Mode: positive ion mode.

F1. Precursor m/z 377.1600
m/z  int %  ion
197.096  10  C14H13O+ loss of C6H12O6
225.091  17  C15H13O2+ loss of C5H12O5
239.107  17  C16H15O2+ loss of C4H10O5
243.101  11  C15H15O3+ loss of C5H10O4
267.102  19  C17H15O3+ loss of C3H10O4
285.113  18  C17H17O4+ loss of C3H8O3
299.128  18  C18H19O4+ loss of C2H6O3
313.108  12  C18H17O5+ loss of C2H8O2
345.133  100  C19H21O6+ loss of CH4O
377.156  15  C20H25O7+ (precursor)
Best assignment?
Composition C20H25O7+; not identified further. Estimated probability 0.98. It comes off at 9.2 min.

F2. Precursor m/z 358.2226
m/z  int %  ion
133.101  13
165.091  76  C10H13O2+ loss of C8H19NO4
179.107  30  C11H15O2+ loss of C7H17NO4
183.066  15  C9H11O4+ loss of C9H21NO2
207.102  78
225.112  100  C12H17O4+ loss of C6H15NO2
231.138  13  C15H19O2+ loss of C3H13NO4
291.160  32  C17H23O4+ loss of CH9NO2
309.170  66  C17H25O5+ loss of CH7NO
323.191  21
Best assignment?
C18H32NO6+; most likely C18H28O6 as [M+NH4]+. No structure assigned. Estimated probability 0.94. It comes off at 9.2 min.

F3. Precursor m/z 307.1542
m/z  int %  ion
95.049  27  C6H7O+
137.096  30  C9H13O+ loss of C8H10O4
153.091  26  C9H13O2+ loss of C8H10O3
179.070  60  C10H11O3+ loss of C7H12O2
181.086  42  C10H13O3+ loss of C7H10O2
187.112  30  C13H15O+ loss of C4H8O4
215.107  61  C14H15O2+ loss of C3H8O3
233.081  44  C13H13O4+ loss of C4H10O
275.128  100  C16H19O4+ loss of CH4O
307.154  42  C17H23O5+ (precursor)
What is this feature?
C17H23O5+; most likely C17H22O5 as [M+H]+. No structure assigned. Estimated probability 0.92. It comes off at 9.2 min.

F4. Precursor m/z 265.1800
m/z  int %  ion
145.101  22
159.117  22  C12H15+ loss of C4H10O3
187.112  14  C13H15O+ loss of C3H10O2
189.128  18  C13H17O+ loss of C3H8O2
191.107  13  C12H15O2+ loss of C4H10O
201.164  21  C15H21+ loss of CH2O2 + H2O
219.175  54  C15H23O+ loss of CH2O2
229.159  41  C16H21O+ loss of 2 H2O
247.170  100  C16H23O2+ loss of H2O
265.180  19  C16H25O3+ (precursor)
What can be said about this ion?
C16H25O3+; most likely C16H24O3 as [M+H]+. No structure assigned. Estimated probability 0.90. It comes off at 9.3 min.

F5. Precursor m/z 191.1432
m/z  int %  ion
95.086  7  C7H11+ loss of C6H8O
97.065  19  C6H9O+ loss of C7H10
107.086  3  C8H11+ loss of C5H8O
121.101  5  C9H13+ loss of C4H6O
131.086  6  C10H11+ loss of C3H8O
133.101  12
135.081  6  C9H11O+ loss of C4H8
145.101  2
173.133  6  C13H17+ loss of H2O
191.143  100  C13H19O+ (precursor)
Annotation?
Composition C13H19O+; not identified further. Estimated probability 1.00. It comes off at 9.3 min.

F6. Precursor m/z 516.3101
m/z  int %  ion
86.097  22  C5H12N+
93.070  4
95.086  3
104.107  90  C5H14NO+
107.086  3
125.000  10  C2H6O4P+
133.101  3
184.074  100  C5H15NO4P+
498.300  8
516.310  15  C26H47NO7P+ (precursor)
What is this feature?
Level 3: LPC 18:4 | C26H46NO7P | [M+H]+. Double-bond position and branching are not determined. It comes off at 9.3 min.

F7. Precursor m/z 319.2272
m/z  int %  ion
113.060  100  C6H9O2+
114.063  55
121.101  56  C9H13+ loss of C11H18O3
151.112  43  C10H15O+ loss of C10H16O2
173.133  61  C13H17+ loss of C7H14O3
191.143  39  C13H19O+ loss of C7H12O2
245.154  41  C16H21O2+ loss of C4H10O
301.180  43
301.216  99  C20H29O2+ loss of H2O
319.227  75  C20H31O3+ (precursor)
Which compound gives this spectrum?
Composition C20H31O3+; not identified further. Estimated probability 1.00. It comes off at 9.3 min.

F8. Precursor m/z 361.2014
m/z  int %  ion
95.086  30  C7H11+
107.086  39  C8H11+
119.086  29  C9H11+
121.101  30  C9H13+
133.101  26
145.101  28
301.181  27  C19H25O3+ loss of C2H4O2
329.176  33  C20H25O4+ loss of CH4O
343.191  34  C21H27O4+ loss of H2O
361.201  100  C21H29O5+ (precursor)
Identity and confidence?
Composition C21H29O5+; not identified further. Estimated probability 1.00. It comes off at 9.3 min.

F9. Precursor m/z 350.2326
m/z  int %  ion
81.070  26  C6H9+
107.086  26  C8H11+
269.190  27  C19H25O+ loss of CH7NO3
287.201  100  C19H27O2+ loss of CH5NO2
297.185  39  C20H25O2+ loss of 2 H2O + NH3
315.159  27
315.196  98  C20H27O3+ loss of H2O + NH3
333.169  43
333.207  77  C20H29O4+ loss of NH3
350.233  30  C20H32NO4+ (precursor)
Annotation?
Composition C20H32NO4+; not identified further. Estimated probability 1.00. It comes off at 9.3 min.

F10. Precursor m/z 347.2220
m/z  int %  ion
95.086  71  C7H11+
107.086  66  C8H11+
119.086  80  C9H11+
145.101  65
157.101  65  C12H13+ loss of C9H18O4
191.107  100  C12H15O2+ loss of C9H16O2
270.157  64
283.170  67  C19H23O2+ loss of C2H8O2
315.160  68
329.175  68
Which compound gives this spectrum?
C21H31O4+; most likely C21H30O4 as [M+H]+. No structure assigned. Estimated probability 0.91. It comes off at 9.4 min.

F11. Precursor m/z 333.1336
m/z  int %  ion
115.039  13  C5H7O3+
185.096  14  C13H13O+ loss of C5H8O5
213.091  26  C14H13O2+ loss of C4H8O4
227.107  17  C15H15O2+ loss of C3H6O4
241.086  11  C15H13O3+ loss of C3H8O3
255.102  13  C16H15O3+ loss of C2H6O3
259.097  30  C15H15O4+ loss of C3H6O2
287.128  100  C17H19O4+ loss of CH2O2
315.123  15  C18H19O5+ loss of H2O
333.133  17  C18H21O6+ (precursor)
Identity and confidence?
C18H21O6+; most likely C18H20O6 as [M+H]+. No structure assigned. Estimated probability 0.90. It comes off at 9.4 min.

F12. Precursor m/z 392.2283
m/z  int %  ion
111.044  54  C6H7O2+
115.076  28  C6H11O2+
129.055  19  C6H9O3+
143.071  53  C7H11O3+
149.024  50  C8H5O3+
150.027  29
161.081  35  C7H13O4+
215.128  100  C11H19O4+ loss of C7H15NO4
297.149  11
357.207  19
Best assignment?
C18H34NO8+; most likely C18H30O8 as [M+NH4]+. No structure assigned. Estimated probability 0.98. It comes off at 9.4 min.

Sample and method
Source given for the study: Ocean Environmental Samples
Mass spectrometer: Q Exactive
Method: Q Exactive
Study: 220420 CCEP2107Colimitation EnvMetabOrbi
Keywords: Ocean
